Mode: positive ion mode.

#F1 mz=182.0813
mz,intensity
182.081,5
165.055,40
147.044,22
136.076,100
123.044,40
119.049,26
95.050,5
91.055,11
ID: [M+H]+ of Tyrosine (C9H11NO3); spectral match. NC(Cc1ccc(O)cc1)C(=O)O. RT = 56 s.
Assigned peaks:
- 182.081 = precursor
- 165.055 = C9H9O3+ (loss of NH3)
- 147.044 = C9H7O2+ (loss of H2O + NH3)
- 136.076 = C8H10NO+ (loss of CH2O2)
- 123.044 = C7H7O2+ (loss of C2H5NO)
- 119.049 = C8H7O+ (loss of CH5NO2)
- 95.050 = C6H7O+ (loss of C3H5NO2)
- 91.055 = C7H7+ (loss of C2H5NO3)

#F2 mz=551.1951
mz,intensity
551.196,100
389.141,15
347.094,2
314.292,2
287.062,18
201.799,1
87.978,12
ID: Unknown. RT = 79 s

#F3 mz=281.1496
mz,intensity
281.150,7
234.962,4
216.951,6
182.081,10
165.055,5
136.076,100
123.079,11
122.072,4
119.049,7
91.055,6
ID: The ion is C14H21N2O4+. Confidence 1.00. RT = 119 s.
Assigned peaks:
- 281.150 = precursor
- 182.081 = C9H12NO3+ (loss of C5H9NO)
- 165.055 = C9H9O3+
- 136.076 = C8H10NO+
- 119.049 = C8H7O+
- 91.055 = C7H7+

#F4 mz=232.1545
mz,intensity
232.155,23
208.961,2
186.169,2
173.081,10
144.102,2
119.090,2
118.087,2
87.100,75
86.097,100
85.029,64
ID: acylcarnitine; CAR 4:0; C11H21NO4; [M+H]+. Branching and the place of the chain on the backbone are not determined. RT = 128 s.
Assigned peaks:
- 232.155 = precursor
- 173.081 = C8H13O4+ (loss of C3H9N)
- 86.097 = C5H12N+
- 85.029 = C4H5O2+

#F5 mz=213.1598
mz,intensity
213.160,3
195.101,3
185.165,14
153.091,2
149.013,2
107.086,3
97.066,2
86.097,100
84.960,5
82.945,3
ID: The ion is C11H21N2O2+. Likely class: Carboxylic acids and derivatives. Confidence 0.95. RT = 135 s.
Assigned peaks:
- 213.160 = precursor
- 185.165 = C10H21N2O+ (loss of CO)
- 86.097 = C5H12N+

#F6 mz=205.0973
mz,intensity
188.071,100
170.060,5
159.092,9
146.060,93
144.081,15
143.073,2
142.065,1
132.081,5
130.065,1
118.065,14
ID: Tryptophan, C11H12N2O2, [M+H]+, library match (level 2). SMILES NC(Cc1c[nH]c2ccccc12)C(=O)O Could also be O=C(O)CNCc1c[nH]c2ccccc12. RT = 147 s.
Assigned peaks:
- 188.071 = C11H10NO2+ (loss of NH3)
- 170.060 = C11H8NO+ (loss of H2O + NH3)
- 159.092 = C10H11N2+ (loss of CH2O2)
- 146.060 = C9H8NO+ (loss of C2H5NO)
- 144.081 = C10H10N+ (loss of CH3NO2)
- 142.065 = C10H8N+ (loss of CH5NO2)
- 132.081 = C9H10N+ (loss of C2H3NO2)
- 130.065 = C9H8N+ (loss of C2H5NO2)
- 118.065 = C8H8N+ (loss of C3H5NO2)

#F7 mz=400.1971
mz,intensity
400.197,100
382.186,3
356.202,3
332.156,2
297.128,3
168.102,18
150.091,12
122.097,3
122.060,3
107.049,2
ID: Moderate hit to Onetine, CC1CC(O)(C(C)O)C(=O)OC2CCN(C)CC=C(COC(=O)C1(C)O)C2=O; C19H29NO8 as [M+H]+. The formula is firmer than the structure. RT = 152 s.
Assigned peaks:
- 400.197 = precursor
- 382.186 = C19H28NO7+ (loss of H2O)
- 168.102 = C9H14NO2+
- 150.091 = C9H12NO+
- 122.097 = C8H12N+
- 122.060 = C7H8NO+
- 107.049 = C7H7O+

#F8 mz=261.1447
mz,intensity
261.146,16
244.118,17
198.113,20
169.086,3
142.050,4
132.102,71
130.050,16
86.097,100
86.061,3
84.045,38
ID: C11H20N2O5, seen as [M+H]+. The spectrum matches gamma-Glutamylleucine, CC(C)CC(NC(=O)CCC(N)C(=O)O)C(=O)O (MSI level 2). A positional isomer or stereoisomer could give the same spectrum. RT = 153 s.
Assigned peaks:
- 261.146 = precursor
- 244.118 = C11H18NO5+ (loss of NH3)
- 198.113 = C10H16NO3+ (loss of CH5NO2)
- 169.086 = C9H13O3+ (loss of C2H8N2O2)
- 142.050 = C6H8NO3+
- 132.102 = C6H14NO2+
- 130.050 = C5H8NO3+
- 86.097 = C5H12N+
- 86.061 = C4H8NO+
- 84.045 = C4H6NO+

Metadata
Source given for the study: environmental samples
Acquired on: Q Exactive
Preparation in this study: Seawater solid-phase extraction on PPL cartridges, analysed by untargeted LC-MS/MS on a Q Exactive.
Material: coastal sea water DOM
Extract: PPL solid-phase extraction
Title: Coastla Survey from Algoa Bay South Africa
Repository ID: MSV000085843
